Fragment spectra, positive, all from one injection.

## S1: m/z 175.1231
175.123 999 C11H15N2+ precursor
148.112 247 C10H14N+ (HCN lost)
158.096 118 C11H12N+ (NH3 lost)
94.065 68 C6H8N+ (C5H7N lost)
143.073 21
70.065 19 C4H8N+ (C7H7N lost)
132.081 17 C9H10N+ (C2H5N lost)
60.056 17
116.070 16
160.099 14
129.102 14
146.096 14 C10H12N+ (CH3N lost)
130.065 10 C9H8N+ (C2H7N lost)
86.097 10 C5H12N+ (C6H3N lost)
108.081 10 C7H10N+ (C4H5N lost)
ID: The ion is C11H15N2+. Eluted at 0.6 min.

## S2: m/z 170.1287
170.129 999 C8H16N3O+ precursor
138.102 322 C7H12N3+ (CH4O lost)
152.118 158 C8H14N3+ (H2O lost)
70.065 94 C4H8N+ (C4H8N2O lost)
107.146 23
124.076 22 C7H10NO+ (CH6N2 lost)
58.065 22 C3H8N+ (C5H8N2O lost)
74.071 21
ID: The ion is C8H16N3O+. Eluted at 0.6 min.

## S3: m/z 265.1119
122.071 999 C6H8N3+ (C6H9NOS lost)
144.048 310 C6H10NOS+ (C6H7N3 lost)
165.102 56 C9H13N2O+ (C3H4N2S lost)
265.112 52 C12H17N4OS+ precursor
149.082 49 C7H9N4+ (C5H8OS lost)
ID: The ion is C12H17N4OS+. Eluted at 0.7 min.

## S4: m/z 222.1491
222.148 999 C13H20NO2+ precursor
122.096 559 C8H12N+ (C5H8O2 lost)
101.060 241 C5H9O2+ (C8H11N lost)
134.060 219 C8H8NO+ (C5H12O lost)
55.055 126 C4H7+ (C9H13NO2 lost)
204.076 78
95.049 61 C6H7O+ (C7H13NO lost)
83.049 57 C5H7O+ (C8H13NO lost)
91.054 40 C7H7+ (C6H13NO2 lost)
163.074 39
59.049 38 C3H7O+ (C10H13NO lost)
70.065 37 C4H8N+ (C9H12O2 lost)
178.123 36 C11H16NO+ (C2H4O lost)
58.065 30 C3H8N+ (C10H12O2 lost)
119.049 28 C8H7O+ (C5H13NO lost)
86.096 26 C5H12N+ (C8H8O2 lost)
55.057 24
63.907 23
ID: The ion is C13H20NO2+. Eluted at 0.7 min.
Possible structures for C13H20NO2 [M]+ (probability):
- Cc1cc(C)[n+](CCCCC(=O)O)c(C)c1 (in silico): 14%
- other: 86%

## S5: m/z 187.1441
145.133 999 C7H17N2O+ (C2H2O lost)
86.096 786 C5H12N+ (C4H7NO2 lost)
128.107 770 C7H14NO+ (C2H5NO lost)
187.143 267 C9H19N2O2+ precursor
114.091 138 C6H12NO+ (C3H7NO lost)
72.045 119 C3H6NO+ (C6H13NO lost)
131.118 78 C6H15N2O+ (C3H4O lost)
100.076 73
114.066 60
ID: Neutral formula C9H18N2O2 ([M+H]+); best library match N-(5-acetamidopentyl)acetamide, SMILES CC(=O)NCCCCCNC(C)=O. Eluted at 0.6 min.

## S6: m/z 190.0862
172.076 999 C11H10NO+ (H2O lost)
190.086 526 C11H12NO2+ precursor
144.138 172
130.065 53 C9H8N+ (C2H4O2 lost)
130.122 47
ID: Likely formula C11H11NO2 ([M+H]+, ion C11H12NO2+). Eluted at 0.7 min.

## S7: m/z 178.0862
178.086 999 C10H12NO2+ precursor
119.049 216 C8H7O+ (C2H5NO lost)
136.075 153 C8H10NO+ (C2H2O lost)
58.066 101 C3H8N+ (C7H4O2 lost)
172.952 99
91.054 92 C7H7+ (C3H5NO2 lost)
160.075 63 C10H10NO+ (H2O lost)
150.091 49 C9H12NO+ (CO lost)
163.062 47 C9H9NO2+•
56.965 45
61.991 35
ID: The ion is C10H12NO2+. Eluted at 0.7 min.

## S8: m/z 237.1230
137.107 999 C8H13N2+ (C4H4O3 lost)
101.060 665 C5H9O2+ (C7H8N2O lost)
148.112 585 C10H14N+ (C2H3NO3 lost)
175.123 517 C11H15N2+ (CH2O3 lost)
55.055 494 C4H7+ (C8H10N2O3 lost)
83.049 204 C5H7O+ (C7H10N2O2 lost)
237.124 137 C12H17N2O3+ precursor
120.081 134 C8H10N+ (C4H7NO3 lost)
84.081 93 C5H10N+ (C7H7NO3 lost)
158.096 82 C11H12N+ (CH5NO3 lost)
176.106 68 C11H14NO+ (CH3NO2 lost)
94.065 65 C6H8N+ (C6H9NO3 lost)
134.096 42 C9H12N+ (C3H5NO3 lost)
ID: The ion is C12H17N2O3+. Eluted at 0.6 min.

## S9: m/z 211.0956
167.070 999 C9H11O3+ (C2H4O lost)
149.060 366 C9H9O2+ (C2H6O2 lost)
181.086 272 C10H13O3+ (CH2O lost)
121.065 145 C8H9O+ (C3H6O3 lost)
111.092 105
93.070 96 C7H9+ (C4H6O4 lost)
70.065 89
84.081 76
ID: The ion is C11H15O4+. Eluted at 0.7 min.

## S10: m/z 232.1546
85.028 999 C4H5O2+ (C7H17NO2 lost)
232.155 323 C11H22NO4+ precursor
86.096 244 C5H12N+ (C6H10O4 lost)
173.081 190 C8H13O4+ (C3H9N lost)
121.065 157 C8H9O+ (C3H13NO3 lost)
87.100 149
60.081 71 C3H10N+ (C8H12O4 lost)
127.063 50
213.925 45
154.939 43
ID: Fragments are those of a acylcarnitine. Mass fits CAR 4:0, C11H21NO4, as [M+H]+. Eluted at 0.7 min.

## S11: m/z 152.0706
152.070 999 C8H10NO2+ precursor
134.060 254 C8H8NO+ (H2O lost)
110.060 226 C6H8NO+ (C2H2O lost)
107.049 69 C7H7O+ (CH3NO lost)
59.073 47
96.081 44 C6H10N+ (C2O2 lost)
111.968 41
118.046 39
106.065 36 C7H8N+ (CH2O2 lost)
149.929 31
58.066 29
58.016 28
ID: Likely formula C8H9NO2 ([M+H]+, ion C8H10NO2+). Eluted at 0.8 min.

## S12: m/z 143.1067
71.049 999 C4H7O+ (C4H8O lost)
85.065 541 C5H9O+ (C3H6O lost)
107.086 405 C8H11+ (2 H2O lost)
120.024 358
125.096 323 C8H13O+ (H2O lost)
84.960 240
97.101 200 C7H13+ (CH2O2 lost)
143.106 149 C8H15O2+ precursor
83.049 138 C5H7O+ (C3H8O lost)
73.065 138 C4H9O+ (C4H6O lost)
57.070 110 C4H9+ (C4H6O2 lost)
83.086 98 C6H11+ (C2H4O2 lost)
55.055 91 C4H7+ (C4H8O2 lost)
97.008 87
69.034 72 C4H5O+ (C4H10O lost)
102.970 57
ID: Likely formula C8H14O2 ([M+H]+, ion C8H15O2+). Eluted at 0.8 min.

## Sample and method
Source given for the study: environmental samples
Instrument: Q Exactive
Method: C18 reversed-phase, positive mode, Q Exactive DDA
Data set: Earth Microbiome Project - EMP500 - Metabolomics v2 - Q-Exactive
